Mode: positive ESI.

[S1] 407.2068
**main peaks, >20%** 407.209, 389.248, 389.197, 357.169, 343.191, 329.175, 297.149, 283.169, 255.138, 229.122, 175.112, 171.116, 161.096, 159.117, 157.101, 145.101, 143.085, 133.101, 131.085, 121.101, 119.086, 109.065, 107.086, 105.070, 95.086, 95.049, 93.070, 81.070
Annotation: Ion C22H31O7+, likely [M+H]+ of C22H30O7; structure open. Elutes at 8.5 min.

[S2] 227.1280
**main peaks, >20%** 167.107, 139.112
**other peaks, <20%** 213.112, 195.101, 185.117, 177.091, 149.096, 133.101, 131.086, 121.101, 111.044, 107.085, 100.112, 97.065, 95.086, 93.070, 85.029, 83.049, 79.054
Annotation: Ion C12H19O4+, likely [M+H]+ of C12H18O4; structure open. Elutes at 8.2 min.

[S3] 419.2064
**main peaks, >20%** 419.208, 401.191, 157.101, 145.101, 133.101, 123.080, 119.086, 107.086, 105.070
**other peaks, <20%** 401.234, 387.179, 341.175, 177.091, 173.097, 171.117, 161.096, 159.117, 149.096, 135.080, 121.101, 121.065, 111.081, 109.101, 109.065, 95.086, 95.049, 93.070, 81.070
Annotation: Ion formula C23H31O7+; adduct and structure open. Elutes at 8.3 min.

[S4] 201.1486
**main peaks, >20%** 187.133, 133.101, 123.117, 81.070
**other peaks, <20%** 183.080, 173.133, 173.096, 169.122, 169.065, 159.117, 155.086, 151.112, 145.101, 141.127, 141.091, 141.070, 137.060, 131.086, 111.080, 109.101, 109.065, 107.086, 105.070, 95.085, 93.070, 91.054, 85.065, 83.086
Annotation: Ion C11H21O3+, likely [M+H]+ of C11H20O3; structure open. Elutes at 8.5 min.
Chance of each structure for C11H20O3 [M+H]+: Methyl 9-oxodecanoate, COC(=O)CCCCCCCC(C)=O 0.43; methyl (2S,4S,6R)-2,4,6-trimethyl-7-oxoheptanoate, COC(=O)C(C)CC(C)CC(C)C=O 0.05; not listed 0.52

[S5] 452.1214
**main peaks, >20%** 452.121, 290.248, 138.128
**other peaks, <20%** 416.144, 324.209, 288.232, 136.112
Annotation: No annotation. Elutes at 8.5 min.

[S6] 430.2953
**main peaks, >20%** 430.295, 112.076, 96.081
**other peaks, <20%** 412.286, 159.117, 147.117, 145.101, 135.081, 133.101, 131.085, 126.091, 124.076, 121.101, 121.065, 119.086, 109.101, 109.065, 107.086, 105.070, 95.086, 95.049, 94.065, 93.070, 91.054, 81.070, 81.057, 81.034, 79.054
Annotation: Ion formula C26H40NO4+; adduct and structure open. Elutes at 8.2 min.

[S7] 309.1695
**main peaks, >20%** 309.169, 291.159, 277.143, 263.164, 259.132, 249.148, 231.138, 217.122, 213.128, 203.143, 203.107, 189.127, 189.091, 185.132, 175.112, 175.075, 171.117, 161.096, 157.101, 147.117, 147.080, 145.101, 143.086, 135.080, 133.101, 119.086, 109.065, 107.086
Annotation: Ion formula C17H25O5+; adduct and structure open. Elutes at 8.2 min.

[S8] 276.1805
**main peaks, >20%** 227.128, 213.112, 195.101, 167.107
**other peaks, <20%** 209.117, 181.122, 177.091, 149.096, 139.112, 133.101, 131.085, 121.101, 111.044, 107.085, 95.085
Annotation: Ion C13H26NO5+, likely [M+NH4]+ of C13H22O5; structure open. Elutes at 8.2 min.
Chance of each structure for C13H22O5 [M+NH4]+: dimethyl 4-oxoundecanedioate, COC(=O)CCCCCCC(=O)CCC(=O)OC 0.43; dimethyl 6-oxoundecanedioate, COC(=O)CCCCC(=O)CCCCC(=O)OC 0.09; dimethyl 5-oxoundecanedioate, COC(=O)CCCCCC(=O)CCCC(=O)OC 0.06; dimethyl 2-(4-oxobutyl)heptanedioate, COC(=O)CCCCC(CCCC=O)C(=O)OC 0.06; not listed 0.36

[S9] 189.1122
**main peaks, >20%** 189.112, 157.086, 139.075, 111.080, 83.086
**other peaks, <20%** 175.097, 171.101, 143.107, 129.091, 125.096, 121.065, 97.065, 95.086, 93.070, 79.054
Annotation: Ion formula C9H17O4+; adduct and structure open. May be an in-source fragment. Elutes at 8.2 min.

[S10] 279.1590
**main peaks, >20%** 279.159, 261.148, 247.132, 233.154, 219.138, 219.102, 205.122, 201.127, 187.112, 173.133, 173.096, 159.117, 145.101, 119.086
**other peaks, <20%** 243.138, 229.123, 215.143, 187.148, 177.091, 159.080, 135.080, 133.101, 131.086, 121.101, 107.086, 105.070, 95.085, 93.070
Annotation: Ion formula C16H23O4+; adduct and structure open. Elutes at 8.3 min.

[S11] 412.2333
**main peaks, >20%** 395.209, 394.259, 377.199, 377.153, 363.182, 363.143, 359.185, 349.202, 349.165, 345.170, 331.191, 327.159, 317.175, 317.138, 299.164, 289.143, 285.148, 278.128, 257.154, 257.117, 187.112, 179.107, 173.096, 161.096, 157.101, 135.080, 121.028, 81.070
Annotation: Ion C21H34NO7+, likely [M+NH4]+ of C21H30O7; structure open. Elutes at 8.1 min.

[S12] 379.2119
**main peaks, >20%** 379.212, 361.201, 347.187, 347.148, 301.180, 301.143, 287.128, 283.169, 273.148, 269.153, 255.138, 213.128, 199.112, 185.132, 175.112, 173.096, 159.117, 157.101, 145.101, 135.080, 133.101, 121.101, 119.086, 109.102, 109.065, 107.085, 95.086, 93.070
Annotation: Ion C21H31O6+, likely [M+H]+ of C21H30O6; structure open. Elutes at 8.5 min.

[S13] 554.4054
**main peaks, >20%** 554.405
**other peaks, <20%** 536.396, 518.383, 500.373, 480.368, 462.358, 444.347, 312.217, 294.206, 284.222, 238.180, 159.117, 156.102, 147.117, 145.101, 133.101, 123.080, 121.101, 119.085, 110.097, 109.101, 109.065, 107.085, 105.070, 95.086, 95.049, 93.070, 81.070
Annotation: Ion C31H56NO7+, likely [M+H]+ of C31H55NO7; structure open. Elutes at 8.4 min.

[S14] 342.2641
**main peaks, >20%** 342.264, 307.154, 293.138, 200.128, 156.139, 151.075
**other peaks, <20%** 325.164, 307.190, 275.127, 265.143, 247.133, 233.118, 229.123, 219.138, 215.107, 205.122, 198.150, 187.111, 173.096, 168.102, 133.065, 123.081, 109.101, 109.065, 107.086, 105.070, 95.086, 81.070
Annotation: Ion formula C19H36NO4+; adduct and structure open. Elutes at 8.4 min.

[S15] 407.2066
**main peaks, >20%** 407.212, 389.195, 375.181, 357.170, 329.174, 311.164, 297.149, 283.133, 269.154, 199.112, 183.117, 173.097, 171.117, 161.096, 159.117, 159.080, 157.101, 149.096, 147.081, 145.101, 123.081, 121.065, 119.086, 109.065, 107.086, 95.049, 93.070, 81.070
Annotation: Unassigned. Elutes at 8.1 min.

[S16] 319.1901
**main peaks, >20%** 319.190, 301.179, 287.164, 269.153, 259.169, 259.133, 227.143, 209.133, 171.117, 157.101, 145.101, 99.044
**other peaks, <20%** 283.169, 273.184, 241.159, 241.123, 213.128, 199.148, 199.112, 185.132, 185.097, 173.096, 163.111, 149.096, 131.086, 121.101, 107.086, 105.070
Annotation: Ion formula C19H27O4+; adduct and structure open. Elutes at 8.4 min.

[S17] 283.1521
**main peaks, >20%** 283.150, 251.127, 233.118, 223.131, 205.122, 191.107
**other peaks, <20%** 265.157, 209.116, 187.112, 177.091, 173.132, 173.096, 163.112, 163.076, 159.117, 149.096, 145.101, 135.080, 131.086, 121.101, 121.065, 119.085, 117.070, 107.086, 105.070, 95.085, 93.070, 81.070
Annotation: Ion C13H24NaO5+, likely [M+Na]+ of C13H24O5; structure open. Another ion of the same compound would help confirm this. Elutes at 8.0 min.

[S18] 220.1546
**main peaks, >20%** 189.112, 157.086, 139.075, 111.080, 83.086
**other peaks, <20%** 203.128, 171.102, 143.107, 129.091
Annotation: Ion C10H22NO4+, likely [M+NH4]+ of C10H18O4; structure open. Elutes at 8.2 min.
Chance of each structure for C10H18O4 [M+NH4]+: Dimethyl suberate, COC(=O)CCCCCCC(=O)OC 0.43; COC(=O)CCCCCCCC(=O)O 0.04; Sebacic acid, O=C(O)CCCCCCCCC(=O)O 0.03; not listed 0.50

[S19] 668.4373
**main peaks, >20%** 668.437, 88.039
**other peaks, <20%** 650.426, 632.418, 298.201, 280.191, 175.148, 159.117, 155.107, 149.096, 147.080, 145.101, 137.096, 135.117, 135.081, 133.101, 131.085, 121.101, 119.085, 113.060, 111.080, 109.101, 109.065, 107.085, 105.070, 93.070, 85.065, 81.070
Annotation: Ion formula C36H62NO10+; adduct and structure open. Elutes at 8.3 min.

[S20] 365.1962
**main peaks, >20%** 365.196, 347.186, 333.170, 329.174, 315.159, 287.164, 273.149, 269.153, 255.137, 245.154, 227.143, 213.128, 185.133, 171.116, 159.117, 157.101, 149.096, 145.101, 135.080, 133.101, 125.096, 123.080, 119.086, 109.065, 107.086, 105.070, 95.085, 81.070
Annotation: Ion C20H29O6+, likely [M+H]+ of C20H28O6; structure open. Elutes at 8.4 min.

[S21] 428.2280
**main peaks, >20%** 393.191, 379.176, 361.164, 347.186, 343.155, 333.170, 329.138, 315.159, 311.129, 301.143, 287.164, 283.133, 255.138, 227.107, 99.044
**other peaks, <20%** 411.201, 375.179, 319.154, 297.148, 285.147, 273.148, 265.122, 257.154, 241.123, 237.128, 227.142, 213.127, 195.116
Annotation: Ion C21H34NO8+, likely [M+NH4]+ of C21H30O8; structure open. Elutes at 8.4 min.

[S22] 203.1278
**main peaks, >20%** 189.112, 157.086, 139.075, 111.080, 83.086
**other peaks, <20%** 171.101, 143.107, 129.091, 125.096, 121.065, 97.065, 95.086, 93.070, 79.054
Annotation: Ion C10H19O4+, likely [M+H]+ of C10H18O4; structure open. Elutes at 8.2 min.
Chance of each structure for C10H18O4 [M+H]+: 8-ethoxy-8-oxooctanoic acid, CCOC(=O)CCCCCCC(=O)O 0.18; Dimethyl suberate, COC(=O)CCCCCCC(=O)OC 0.13; Sebacic acid, O=C(O)CCCCCCCCC(=O)O 0.09; COC(=O)CCCCCCCC(=O)O 0.08; not listed 0.52

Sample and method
Source given for the study: environmental samples
Mass spectrometer: Q Exactive
Study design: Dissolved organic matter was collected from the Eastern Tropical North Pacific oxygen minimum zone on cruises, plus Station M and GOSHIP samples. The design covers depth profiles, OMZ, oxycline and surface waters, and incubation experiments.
Extract: solid phase extraction (PPL), methanol
Method: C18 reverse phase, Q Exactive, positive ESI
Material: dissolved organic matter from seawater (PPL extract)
Title: Lab ETNP 2017 and 2018
Keywords: DOM, marine metabolomes
Accession: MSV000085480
